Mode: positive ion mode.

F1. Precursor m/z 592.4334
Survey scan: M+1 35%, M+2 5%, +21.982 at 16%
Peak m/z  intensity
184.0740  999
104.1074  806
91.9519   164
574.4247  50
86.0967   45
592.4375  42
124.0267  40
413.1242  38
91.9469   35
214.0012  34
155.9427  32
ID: lysophosphatidylcholine; LPC 23:1; C31H62NO7P; [M+H]+. RT = 319 s Energy setting: 27.5.
Peak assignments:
  86.0967 C5H12N+
  104.1074 C5H14NO+
  184.0740 C5H15NO4P+
  574.4247 C31H61NO6P+ (H2O lost)
  592.4375 C31H63NO7P+ (precursor)

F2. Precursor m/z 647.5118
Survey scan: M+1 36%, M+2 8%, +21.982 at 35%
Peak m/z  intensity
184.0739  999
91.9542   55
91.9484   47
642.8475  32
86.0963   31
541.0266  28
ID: Level 3: SM 30:1;O2 | C35H71N2O6P | [M+H]+. RT = 336 s Energy setting: 27.5.
Peak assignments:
  184.0739 C5H15NO4P+

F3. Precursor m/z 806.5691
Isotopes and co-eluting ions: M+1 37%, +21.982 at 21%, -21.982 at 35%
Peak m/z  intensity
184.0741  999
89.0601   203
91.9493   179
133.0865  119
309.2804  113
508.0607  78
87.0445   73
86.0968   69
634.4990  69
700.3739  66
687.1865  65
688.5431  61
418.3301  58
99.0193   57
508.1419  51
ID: phosphatidylcholine; PC 38:6; C46H80NO8P; [M+H]+. RT = 352 s Energy setting: 27.5.
Peak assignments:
  86.0968 C5H12N+
  87.0445 C4H7O2+
  184.0741 C5H15NO4P+
  309.2804 C20H37O2+
  634.4990 C38H69NO4P+
  688.5431 C42H75NO4P+

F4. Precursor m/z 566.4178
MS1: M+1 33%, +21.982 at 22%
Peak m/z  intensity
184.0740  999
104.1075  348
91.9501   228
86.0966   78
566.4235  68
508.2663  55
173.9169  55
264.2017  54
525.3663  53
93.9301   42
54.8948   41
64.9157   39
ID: [M+H]+ of LPC 21:0, C29H60NO7P (rule-based lipid annotation). RT = 310 s Energy setting: 27.5.
Peak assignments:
  86.0966 C5H12N+
  104.1075 C5H14NO+
  184.0740 C5H15NO4P+
  566.4235 C29H61NO7P+ (precursor)

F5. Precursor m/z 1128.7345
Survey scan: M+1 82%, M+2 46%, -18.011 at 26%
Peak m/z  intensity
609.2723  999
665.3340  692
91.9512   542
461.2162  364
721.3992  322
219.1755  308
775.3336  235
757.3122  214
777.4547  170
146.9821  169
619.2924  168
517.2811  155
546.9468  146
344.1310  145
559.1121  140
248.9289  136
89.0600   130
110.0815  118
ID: Unassigned. RT = 351 s Energy setting: 27.5.

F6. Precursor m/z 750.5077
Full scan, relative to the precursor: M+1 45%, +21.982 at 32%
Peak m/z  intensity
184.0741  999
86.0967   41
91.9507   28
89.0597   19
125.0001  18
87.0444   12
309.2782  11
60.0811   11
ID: Lipid: PC 34:6 (C42H72NO8P, [M+H]+). RT = 349 s Energy setting: 27.5.
Peak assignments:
  86.0967 C5H12N+
  184.0741 C5H15NO4P+

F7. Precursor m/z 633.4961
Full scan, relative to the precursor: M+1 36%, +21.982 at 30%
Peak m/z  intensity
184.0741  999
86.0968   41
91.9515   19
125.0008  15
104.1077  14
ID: sphingomyelin; SM 29:1;O2; C34H69N2O6P; [M+H]+. RT = 315 s Energy setting: 27.5.
Peak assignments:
  86.0968 C5H12N+
  184.0741 C5H15NO4P+

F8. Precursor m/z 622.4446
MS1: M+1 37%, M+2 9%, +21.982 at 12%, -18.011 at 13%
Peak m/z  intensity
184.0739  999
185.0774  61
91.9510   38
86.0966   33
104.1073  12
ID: Level 3: PC 24:0 | C32H64NO8P | [M+H]+. Only the total of carbons and double bonds is known. RT = 312 s Energy setting: 27.5.
Peak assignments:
  184.0739 C5H15NO4P+

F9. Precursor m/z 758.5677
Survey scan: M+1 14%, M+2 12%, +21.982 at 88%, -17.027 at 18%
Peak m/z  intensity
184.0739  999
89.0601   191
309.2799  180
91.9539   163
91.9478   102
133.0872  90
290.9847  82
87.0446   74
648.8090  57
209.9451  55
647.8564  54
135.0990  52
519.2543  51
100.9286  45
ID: phosphatidylcholine; PC 34:2; C42H80NO8P; [M+H]+. RT = 345 s Energy setting: 27.5.
Peak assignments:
  87.0446 C4H7O2+
  184.0739 C5H15NO4P+
  209.9451 C3HNO8P+
  309.2799 C20H37O2+

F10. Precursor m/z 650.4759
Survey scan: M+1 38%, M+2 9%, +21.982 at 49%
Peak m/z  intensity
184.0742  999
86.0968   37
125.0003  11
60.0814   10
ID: The ion is C34H69NO8P+. RT = 351 s Energy setting: 27.5.
Peak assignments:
  184.0742 C5H15NO4P+

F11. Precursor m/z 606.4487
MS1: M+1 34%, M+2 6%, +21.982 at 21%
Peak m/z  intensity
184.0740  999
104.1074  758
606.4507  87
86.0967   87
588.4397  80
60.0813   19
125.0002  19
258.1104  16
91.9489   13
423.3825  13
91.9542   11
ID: LPC 24:1, C32H64NO7P, [M+H]+; lysophosphatidylcholine by its class-specific fragments. RT = 359 s Energy setting: 27.5.
Peak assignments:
  86.0967 C5H12N+
  104.1074 C5H14NO+
  184.0740 C5H15NO4P+
  588.4397 C32H63NO6P+ (H2O lost)
  606.4507 C32H65NO7P+ (precursor)

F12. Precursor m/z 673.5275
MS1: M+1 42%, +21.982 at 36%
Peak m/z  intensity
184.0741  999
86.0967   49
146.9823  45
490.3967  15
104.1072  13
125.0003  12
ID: C37H74N2O6P+; most likely C37H73N2O6P as [M+H]+. No structure assigned. RT = 359 s Energy setting: 27.5.
Peak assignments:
  86.0967 C5H12N+
  184.0741 C5H15NO4P+

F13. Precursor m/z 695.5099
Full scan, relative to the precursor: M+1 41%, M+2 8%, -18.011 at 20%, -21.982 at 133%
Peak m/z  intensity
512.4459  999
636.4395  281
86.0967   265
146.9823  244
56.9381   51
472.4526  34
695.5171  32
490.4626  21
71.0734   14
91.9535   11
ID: C37H73N2NaO6P+; most likely C37H73N2O6P as [M+Na]+. No structure assigned. RT = 354 s Energy setting: 27.5.
Peak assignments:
  86.0967 C5H12N+
  146.9823 C2H5NaO4P+
  636.4395 C34H64NNaO6P+ (C3H9N lost)
  695.5171 C37H73N2NaO6P+ (precursor)

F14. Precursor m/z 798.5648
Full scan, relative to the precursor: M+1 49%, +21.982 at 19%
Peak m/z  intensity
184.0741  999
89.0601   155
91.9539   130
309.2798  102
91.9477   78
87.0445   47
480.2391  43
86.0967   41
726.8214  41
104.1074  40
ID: Lipid PC 36:4;O (C44H80NO9P, [M+H]+); chains and positions are not fixed. RT = 323 s Energy setting: 27.5.
Peak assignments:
  86.0967 C5H12N+
  87.0445 C4H7O2+
  104.1074 C5H14NO+
  184.0741 C5H15NO4P+
  309.2798 C20H37O2+
  480.2391 C21H39NO9P+

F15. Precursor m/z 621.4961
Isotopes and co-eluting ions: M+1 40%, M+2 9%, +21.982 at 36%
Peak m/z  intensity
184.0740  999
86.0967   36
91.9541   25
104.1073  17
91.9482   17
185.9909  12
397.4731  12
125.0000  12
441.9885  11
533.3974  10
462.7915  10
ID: SM 28:0;O2, C33H69N2O6P, [M+H]+; sphingomyelin by its class-specific fragments. RT = 315 s Energy setting: 27.5.
Peak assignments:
  184.0740 C5H15NO4P+

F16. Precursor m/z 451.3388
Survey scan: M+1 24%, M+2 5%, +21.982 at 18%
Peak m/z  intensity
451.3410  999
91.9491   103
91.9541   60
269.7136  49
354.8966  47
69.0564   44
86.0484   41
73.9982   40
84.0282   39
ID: Unknown. RT = 336 s Energy setting: 27.5.

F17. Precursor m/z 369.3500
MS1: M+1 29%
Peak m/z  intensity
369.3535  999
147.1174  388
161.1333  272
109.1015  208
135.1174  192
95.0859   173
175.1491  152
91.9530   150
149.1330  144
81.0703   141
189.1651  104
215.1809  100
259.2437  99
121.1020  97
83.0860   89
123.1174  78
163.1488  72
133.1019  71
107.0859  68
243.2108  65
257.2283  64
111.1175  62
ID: The ion is C27H45+. Class: Steroids and steroid derivatives. RT = 307 s Energy setting: 27.5.
Peak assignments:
  81.0703 C6H9+
  83.0860 C6H11+
  95.0859 C7H11+
  107.0859 C8H11+
  109.1015 C8H13+
  111.1175 C8H15+
  121.1020 C9H13+
  123.1174 C9H15+
  133.1019 C10H13+
  135.1174 C10H15+
  147.1174 C11H15+
  149.1330 C11H17+
  161.1333 C12H17+
  163.1488 C12H19+
  175.1491 C13H19+
  189.1651 C14H21+
  215.1809 C16H23+
  243.2108 C18H27+
  257.2283 C19H29+
  259.2437 C19H31+
  369.3535 C27H45+ (precursor)

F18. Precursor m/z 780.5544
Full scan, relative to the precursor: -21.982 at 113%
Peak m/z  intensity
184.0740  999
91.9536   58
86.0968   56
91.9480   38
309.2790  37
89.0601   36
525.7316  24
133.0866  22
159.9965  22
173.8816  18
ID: The ion is C42H80NNaO8P+. Another ion of the same compound would help confirm this. RT = 345 s Energy setting: 27.5.
Peak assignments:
  86.0968 C5H12N+

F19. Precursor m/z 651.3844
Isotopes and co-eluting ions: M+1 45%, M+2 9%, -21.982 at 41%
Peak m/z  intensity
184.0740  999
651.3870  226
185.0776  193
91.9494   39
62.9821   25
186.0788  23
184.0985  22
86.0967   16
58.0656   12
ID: No annotation. RT = 343 s Energy setting: 27.5.

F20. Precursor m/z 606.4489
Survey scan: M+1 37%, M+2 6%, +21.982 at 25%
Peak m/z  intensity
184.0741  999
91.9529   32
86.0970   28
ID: C32H65NO7P+; most likely C32H64NO7P as [M+H]+. No structure assigned. RT = 336 s Energy setting: 27.5.
Peak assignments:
  184.0741 C5H15NO4P+

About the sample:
Sample origin: Mus musculus
Acquired on: Thermo Q Exactive Orbitrap
This injection: medium: linoleic acid-enriched diet; treatment: vehicle; material: blood plasma; diet: LA; chromatography: Reversed phase; Thermo Acclaim C30 (150 x 2.1mm,3um)
Title: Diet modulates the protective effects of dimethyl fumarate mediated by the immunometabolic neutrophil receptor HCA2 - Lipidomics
